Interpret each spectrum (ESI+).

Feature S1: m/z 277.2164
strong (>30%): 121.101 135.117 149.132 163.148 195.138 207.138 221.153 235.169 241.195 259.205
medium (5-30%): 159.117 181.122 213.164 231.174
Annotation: Ion formula C18H29O2+; adduct and structure open. Confidence 1.00. Observed at 21.4 min.
Annotated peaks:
- 259.205 = C18H27O+ (loss of H2O)
- 241.195 = C18H25+ (loss of 2 H2O)
- 235.169 = C15H23O2+ (loss of C3H6)
- 231.174 = C16H23O+ (loss of C2H6O)
- 221.153 = C14H21O2+ (loss of C4H8)
- 213.164 = C16H21+ (loss of C2H8O2)
- 207.138 = C13H19O2+ (loss of C5H10)
- 195.138 = C12H19O2+ (loss of C6H10)
- 181.122 = C11H17O2+ (loss of C7H12)
- 163.148 = C12H19+
- 159.117 = C12H15+
- 149.132 = C11H17+
- 135.117 = C10H15+
- 121.101 = C9H13+

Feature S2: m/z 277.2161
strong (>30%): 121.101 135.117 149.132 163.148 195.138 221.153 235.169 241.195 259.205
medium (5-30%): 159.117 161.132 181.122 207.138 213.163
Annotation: Ion formula C18H29O2+; adduct and structure open. Class: Fatty Acyls. Confidence 1.00. Observed at 21.6 min.
Annotated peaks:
- 259.205 = C18H27O+ (loss of H2O)
- 241.195 = C18H25+ (loss of 2 H2O)
- 235.169 = C15H23O2+ (loss of C3H6)
- 221.153 = C14H21O2+ (loss of C4H8)
- 213.163 = C16H21+ (loss of C2H8O2)
- 207.138 = C13H19O2+ (loss of C5H10)
- 195.138 = C12H19O2+ (loss of C6H10)
- 181.122 = C11H17O2+ (loss of C7H12)
- 163.148 = C12H19+
- 161.132 = C12H17+
- 159.117 = C12H15+
- 149.132 = C11H17+
- 135.117 = C10H15+
- 121.101 = C9H13+

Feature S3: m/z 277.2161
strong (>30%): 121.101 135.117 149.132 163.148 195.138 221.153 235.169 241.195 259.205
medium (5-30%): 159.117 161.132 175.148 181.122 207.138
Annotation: Ion formula C18H29O2+; adduct and structure open. Confidence 1.00. Observed at 21.7 min.
Annotated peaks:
- 259.205 = C18H27O+ (loss of H2O)
- 241.195 = C18H25+ (loss of 2 H2O)
- 235.169 = C15H23O2+ (loss of C3H6)
- 221.153 = C14H21O2+ (loss of C4H8)
- 207.138 = C13H19O2+ (loss of C5H10)
- 195.138 = C12H19O2+ (loss of C6H10)
- 181.122 = C11H17O2+ (loss of C7H12)
- 175.148 = C13H19+
- 163.148 = C12H19+
- 161.132 = C12H17+
- 159.117 = C12H15+
- 149.132 = C11H17+
- 135.117 = C10H15+
- 121.101 = C9H13+

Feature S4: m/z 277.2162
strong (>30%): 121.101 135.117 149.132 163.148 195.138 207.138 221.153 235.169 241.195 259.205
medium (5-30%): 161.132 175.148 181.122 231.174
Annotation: Ion formula C18H29O2+; adduct and structure open. Confidence 1.00. Observed at 21.7 min.
Annotated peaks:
- 259.205 = C18H27O+ (loss of H2O)
- 241.195 = C18H25+ (loss of 2 H2O)
- 235.169 = C15H23O2+ (loss of C3H6)
- 231.174 = C16H23O+ (loss of C2H6O)
- 221.153 = C14H21O2+ (loss of C4H8)
- 207.138 = C13H19O2+ (loss of C5H10)
- 195.138 = C12H19O2+ (loss of C6H10)
- 181.122 = C11H17O2+ (loss of C7H12)
- 175.148 = C13H19+
- 163.148 = C12H19+
- 161.132 = C12H17+
- 149.132 = C11H17+
- 135.117 = C10H15+
- 121.101 = C9H13+

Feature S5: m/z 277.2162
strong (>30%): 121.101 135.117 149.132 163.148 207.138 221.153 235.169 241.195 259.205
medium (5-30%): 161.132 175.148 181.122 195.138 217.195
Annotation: Ion formula C18H29O2+; adduct and structure open. Confidence 1.00. Observed at 21.8 min.
Annotated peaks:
- 259.205 = C18H27O+ (loss of H2O)
- 241.195 = C18H25+ (loss of 2 H2O)
- 235.169 = C15H23O2+ (loss of C3H6)
- 221.153 = C14H21O2+ (loss of C4H8)
- 217.195 = C16H25+ (loss of C2H4O2)
- 207.138 = C13H19O2+ (loss of C5H10)
- 195.138 = C12H19O2+ (loss of C6H10)
- 181.122 = C11H17O2+ (loss of C7H12)
- 175.148 = C13H19+
- 163.148 = C12H19+
- 161.132 = C12H17+
- 149.132 = C11H17+
- 135.117 = C10H15+
- 121.101 = C9H13+

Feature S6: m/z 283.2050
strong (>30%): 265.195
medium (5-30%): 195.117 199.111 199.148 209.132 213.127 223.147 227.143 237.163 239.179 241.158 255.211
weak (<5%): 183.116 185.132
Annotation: Tentative composition C20H27O+. Confidence 0.80. Observed at 22.0 min.
Annotated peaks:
- 265.195 = C20H25+ (loss of H2O)
- 255.211 = C19H27+ (loss of CO)
- 241.158 = C17H21O+ (loss of C3H6)
- 239.179 = C18H23+ (loss of C2H4O)
- 237.163 = C18H21+ (loss of C2H6O)
- 227.143 = C16H19O+ (loss of C4H8)
- 223.147 = C17H19+ (loss of C3H8O)
- 213.127 = C15H17O+ (loss of C5H10)
- 209.132 = C16H17+ (loss of C4H10O)
- 199.148 = C15H19+ (loss of C5H8O)
- 199.111 = C14H15O+ (loss of C6H12)
- 195.117 = C15H15+ (loss of C5H12O)
- 183.116 = C14H15+

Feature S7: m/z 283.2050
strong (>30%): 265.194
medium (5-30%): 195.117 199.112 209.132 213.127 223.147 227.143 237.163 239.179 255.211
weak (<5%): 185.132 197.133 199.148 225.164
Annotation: Tentative composition C20H27O+. Confidence 0.80. Observed at 22.2 min.
Annotated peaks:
- 265.194 = C20H25+ (loss of H2O)
- 255.211 = C19H27+ (loss of CO)
- 239.179 = C18H23+ (loss of C2H4O)
- 237.163 = C18H21+ (loss of C2H6O)
- 227.143 = C16H19O+ (loss of C4H8)
- 225.164 = C17H21+ (loss of C3H6O)
- 223.147 = C17H19+ (loss of C3H8O)
- 213.127 = C15H17O+ (loss of C5H10)
- 209.132 = C16H17+ (loss of C4H10O)
- 199.148 = C15H19+ (loss of C5H8O)
- 199.112 = C14H15O+ (loss of C6H12)
- 197.133 = C15H17+ (loss of C5H10O)
- 195.117 = C15H15+ (loss of C5H12O)
- 185.132 = C14H17+ (loss of C6H10O)

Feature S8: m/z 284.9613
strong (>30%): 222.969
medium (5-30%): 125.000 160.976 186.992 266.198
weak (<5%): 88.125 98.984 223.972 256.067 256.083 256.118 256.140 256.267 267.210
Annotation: C6H12Cl3O4P, seen as [M+H]+. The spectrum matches Tris(2-chloroethyl) phosphate, O=P(OCCCl)(OCCCl)OCCCl (MSI level 2). Observed at 22.7 min.

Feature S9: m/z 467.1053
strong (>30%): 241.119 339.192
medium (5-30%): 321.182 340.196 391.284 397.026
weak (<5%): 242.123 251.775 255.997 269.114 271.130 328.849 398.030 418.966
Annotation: No annotation. Observed at 22.8 min.

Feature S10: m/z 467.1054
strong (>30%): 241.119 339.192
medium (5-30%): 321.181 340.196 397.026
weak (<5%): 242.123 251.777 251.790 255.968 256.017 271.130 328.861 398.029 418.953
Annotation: Unknown. Observed at 22.8 min.

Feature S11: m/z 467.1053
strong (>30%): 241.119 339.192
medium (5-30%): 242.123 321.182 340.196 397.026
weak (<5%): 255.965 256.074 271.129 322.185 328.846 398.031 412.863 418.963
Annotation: Unassigned. Observed at 22.9 min.

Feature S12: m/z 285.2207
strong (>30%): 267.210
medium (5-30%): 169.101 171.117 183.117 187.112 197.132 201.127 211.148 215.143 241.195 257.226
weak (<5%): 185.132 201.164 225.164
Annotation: Tentative composition C20H29O+. Confidence 0.82. Observed at 23.4 min.
Annotated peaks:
- 267.210 = C20H27+ (loss of H2O)
- 257.226 = C19H29+ (loss of CO)
- 241.195 = C18H25+ (loss of C2H4O)
- 225.164 = C17H21+ (loss of C3H8O)
- 215.143 = C15H19O+ (loss of C5H10)
- 211.148 = C16H19+ (loss of C4H10O)
- 201.164 = C15H21+ (loss of C5H8O)
- 201.127 = C14H17O+ (loss of C6H12)
- 197.132 = C15H17+ (loss of C5H12O)
- 187.112 = C13H15O+ (loss of C7H14)
- 185.132 = C14H17+
- 183.117 = C14H15+
- 171.117 = C13H15+
- 169.101 = C13H13+

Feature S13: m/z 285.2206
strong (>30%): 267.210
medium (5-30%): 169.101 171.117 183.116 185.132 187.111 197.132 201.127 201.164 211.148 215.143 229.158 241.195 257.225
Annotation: Tentative composition C20H29O+. Confidence 0.82. Observed at 23.5 min.
Annotated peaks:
- 267.210 = C20H27+ (loss of H2O)
- 257.225 = C19H29+ (loss of CO)
- 241.195 = C18H25+ (loss of C2H4O)
- 229.158 = C16H21O+ (loss of C4H8)
- 215.143 = C15H19O+ (loss of C5H10)
- 211.148 = C16H19+ (loss of C4H10O)
- 201.164 = C15H21+ (loss of C5H8O)
- 201.127 = C14H17O+ (loss of C6H12)
- 197.132 = C15H17+ (loss of C5H12O)
- 187.111 = C13H15O+ (loss of C7H14)
- 185.132 = C14H17+
- 183.116 = C14H15+
- 171.117 = C13H15+
- 169.101 = C13H13+

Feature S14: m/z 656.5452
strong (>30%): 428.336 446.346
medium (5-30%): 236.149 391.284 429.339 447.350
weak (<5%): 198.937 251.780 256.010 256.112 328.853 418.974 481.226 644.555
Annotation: Tentative composition C38H74NO7+. Observed at 23.9 min.
Annotated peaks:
- 446.346 = C24H48NO6+
- 428.336 = C24H46NO5+
- 236.149 = C10H22NO5+

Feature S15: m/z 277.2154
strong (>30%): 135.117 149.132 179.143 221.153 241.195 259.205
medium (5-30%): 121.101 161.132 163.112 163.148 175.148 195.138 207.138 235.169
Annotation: Tentative composition C18H29O2+. Confidence 0.80. Observed at 24.0 min.
Annotated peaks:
- 259.205 = C18H27O+ (loss of H2O)
- 241.195 = C18H25+ (loss of 2 H2O)
- 235.169 = C15H23O2+ (loss of C3H6)
- 221.153 = C14H21O2+ (loss of C4H8)
- 207.138 = C13H19O2+ (loss of C5H10)
- 195.138 = C12H19O2+ (loss of C6H10)
- 179.143 = C12H19O+ (loss of C6H10O)
- 175.148 = C13H19+
- 163.148 = C12H19+
- 163.112 = C11H15O+
- 161.132 = C12H17+
- 149.132 = C11H17+
- 135.117 = C10H15+
- 121.101 = C9H13+

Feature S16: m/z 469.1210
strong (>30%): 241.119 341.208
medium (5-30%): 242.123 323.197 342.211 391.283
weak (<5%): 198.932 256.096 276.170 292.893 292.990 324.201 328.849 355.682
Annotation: Unassigned. Observed at 24.1 min.

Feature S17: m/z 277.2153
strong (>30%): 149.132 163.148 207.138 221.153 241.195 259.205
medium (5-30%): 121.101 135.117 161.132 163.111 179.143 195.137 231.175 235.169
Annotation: Likely formula C18H28O2 ([M+H]+, ion C18H29O2+). Confidence 0.85. Observed at 24.2 min.
Annotated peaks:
- 259.205 = C18H27O+ (loss of H2O)
- 241.195 = C18H25+ (loss of 2 H2O)
- 235.169 = C15H23O2+ (loss of C3H6)
- 231.175 = C16H23O+ (loss of C2H6O)
- 221.153 = C14H21O2+ (loss of C4H8)
- 207.138 = C13H19O2+ (loss of C5H10)
- 179.143 = C12H19O+ (loss of C6H10O)
- 163.148 = C12H19+
- 163.111 = C11H15O+
- 161.132 = C12H17+
- 149.132 = C11H17+
- 135.117 = C10H15+
- 121.101 = C9H13+

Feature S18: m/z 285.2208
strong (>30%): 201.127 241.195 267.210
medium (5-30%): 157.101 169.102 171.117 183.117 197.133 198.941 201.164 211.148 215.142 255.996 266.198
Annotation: Tentative composition C20H29O+. Confidence 0.82. Observed at 24.3 min.
Annotated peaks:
- 267.210 = C20H27+ (loss of H2O)
- 241.195 = C18H25+ (loss of C2H4O)
- 215.142 = C15H19O+ (loss of C5H10)
- 211.148 = C16H19+ (loss of C4H10O)
- 201.164 = C15H21+ (loss of C5H8O)
- 201.127 = C14H17O+ (loss of C6H12)
- 197.133 = C15H17+ (loss of C5H12O)
- 183.117 = C14H15+
- 171.117 = C13H15+
- 169.102 = C13H13+
- 157.101 = C12H13+

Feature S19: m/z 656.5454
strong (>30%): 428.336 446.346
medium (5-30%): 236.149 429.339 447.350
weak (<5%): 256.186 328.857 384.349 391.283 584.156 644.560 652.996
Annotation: Tentative composition C38H74NO7+. Observed at 25.1 min.
Annotated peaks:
- 446.346 = C24H48NO6+
- 428.336 = C24H46NO5+
- 236.149 = C10H22NO5+

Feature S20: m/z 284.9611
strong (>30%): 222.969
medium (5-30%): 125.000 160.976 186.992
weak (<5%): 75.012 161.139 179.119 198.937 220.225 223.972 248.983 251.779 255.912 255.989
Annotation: Neutral formula C6H12Cl3O4P ([M+H]+); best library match Tris(2-chloroethyl) phosphate, SMILES O=P(OCCCl)(OCCCl)OCCCl. Observed at 25.7 min.

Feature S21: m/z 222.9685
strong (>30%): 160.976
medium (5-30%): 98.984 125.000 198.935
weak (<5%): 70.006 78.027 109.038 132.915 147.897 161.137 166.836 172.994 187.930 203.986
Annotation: Ion formula C4H10Cl2O4P+; adduct and structure open. May be an in-source fragment. Confidence 0.95. Observed at 25.8 min.

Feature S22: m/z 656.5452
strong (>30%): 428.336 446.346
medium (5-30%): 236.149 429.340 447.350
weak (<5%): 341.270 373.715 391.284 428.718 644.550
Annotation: Tentative composition C38H74NO7+. Observed at 25.8 min.
Annotated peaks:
- 446.346 = C24H48NO6+
- 428.336 = C24H46NO5+
- 236.149 = C10H22NO5+

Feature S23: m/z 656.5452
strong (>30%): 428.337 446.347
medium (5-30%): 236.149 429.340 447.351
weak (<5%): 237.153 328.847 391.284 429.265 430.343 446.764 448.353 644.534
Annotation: Tentative composition C38H74NO7+. Observed at 25.8 min.
Annotated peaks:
- 446.347 = C24H48NO6+
- 428.337 = C24H46NO5+
- 236.149 = C10H22NO5+

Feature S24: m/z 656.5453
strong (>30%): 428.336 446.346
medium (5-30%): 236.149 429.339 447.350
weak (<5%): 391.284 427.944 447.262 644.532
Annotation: Tentative composition C38H74NO7+. Observed at 25.9 min.
Annotated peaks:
- 446.346 = C24H48NO6+
- 428.336 = C24H46NO5+
- 236.149 = C10H22NO5+

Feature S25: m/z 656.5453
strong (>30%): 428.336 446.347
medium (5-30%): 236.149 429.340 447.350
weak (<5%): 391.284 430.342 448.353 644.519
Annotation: Tentative composition C38H74NO7+. Observed at 25.9 min.
Annotated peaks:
- 446.347 = C24H48NO6+
- 428.336 = C24H46NO5+
- 236.149 = C10H22NO5+

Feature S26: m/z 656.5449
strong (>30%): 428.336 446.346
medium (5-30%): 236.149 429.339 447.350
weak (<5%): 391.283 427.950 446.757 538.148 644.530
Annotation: Tentative composition C38H74NO7+. Observed at 26.0 min.
Annotated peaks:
- 446.346 = C24H48NO6+
- 428.336 = C24H46NO5+
- 236.149 = C10H22NO5+

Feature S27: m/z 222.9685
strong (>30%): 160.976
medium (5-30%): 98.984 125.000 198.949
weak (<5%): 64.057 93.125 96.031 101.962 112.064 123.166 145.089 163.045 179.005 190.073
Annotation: Ion formula C4H10Cl2O4P+; adduct and structure open. May be an in-source fragment. Confidence 0.95. Observed at 26.3 min.

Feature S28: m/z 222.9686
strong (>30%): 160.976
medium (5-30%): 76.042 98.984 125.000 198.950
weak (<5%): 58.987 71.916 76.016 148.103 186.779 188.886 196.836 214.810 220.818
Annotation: Ion formula C4H10Cl2O4P+; adduct and structure open. May be an in-source fragment. Confidence 0.95. Observed at 26.4 min.

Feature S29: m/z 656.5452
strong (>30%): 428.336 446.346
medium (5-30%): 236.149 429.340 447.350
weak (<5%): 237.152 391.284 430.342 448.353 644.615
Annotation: Tentative composition C38H74NO7+. Observed at 26.5 min.
Annotated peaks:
- 446.346 = C24H48NO6+
- 428.336 = C24H46NO5+
- 236.149 = C10H22NO5+

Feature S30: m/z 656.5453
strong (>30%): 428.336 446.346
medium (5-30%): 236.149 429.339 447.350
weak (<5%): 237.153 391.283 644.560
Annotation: Tentative composition C38H74NO7+. Observed at 26.5 min.
Annotated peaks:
- 446.346 = C24H48NO6+
- 428.336 = C24H46NO5+
- 236.149 = C10H22NO5+

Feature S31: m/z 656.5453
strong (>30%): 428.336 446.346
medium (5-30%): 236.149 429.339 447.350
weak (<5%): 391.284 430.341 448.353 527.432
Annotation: Tentative composition C38H74NO7+. Observed at 26.6 min.
Annotated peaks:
- 446.346 = C24H48NO6+
- 428.336 = C24H46NO5+
- 236.149 = C10H22NO5+

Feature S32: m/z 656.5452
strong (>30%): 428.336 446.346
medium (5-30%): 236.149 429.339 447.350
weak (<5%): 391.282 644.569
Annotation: Tentative composition C38H74NO7+. Observed at 26.7 min.
Annotated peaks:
- 446.346 = C24H48NO6+
- 428.336 = C24H46NO5+
- 236.149 = C10H22NO5+

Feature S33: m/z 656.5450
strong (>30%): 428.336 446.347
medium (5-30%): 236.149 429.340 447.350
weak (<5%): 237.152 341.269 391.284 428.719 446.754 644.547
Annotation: Tentative composition C38H74NO7+. Observed at 26.7 min.
Annotated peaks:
- 446.347 = C24H48NO6+
- 428.336 = C24H46NO5+
- 236.149 = C10H22NO5+

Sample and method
Sample origin: Saccharina latissima
Instrument: LTQ Orbitrap
Material: seaweed tissue extract
Extract: ethyl acetate
Dataset: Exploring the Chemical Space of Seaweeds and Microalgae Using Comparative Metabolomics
Tags: microalgae, seaweed, comparative metabolomics, chemical diversity
Accession: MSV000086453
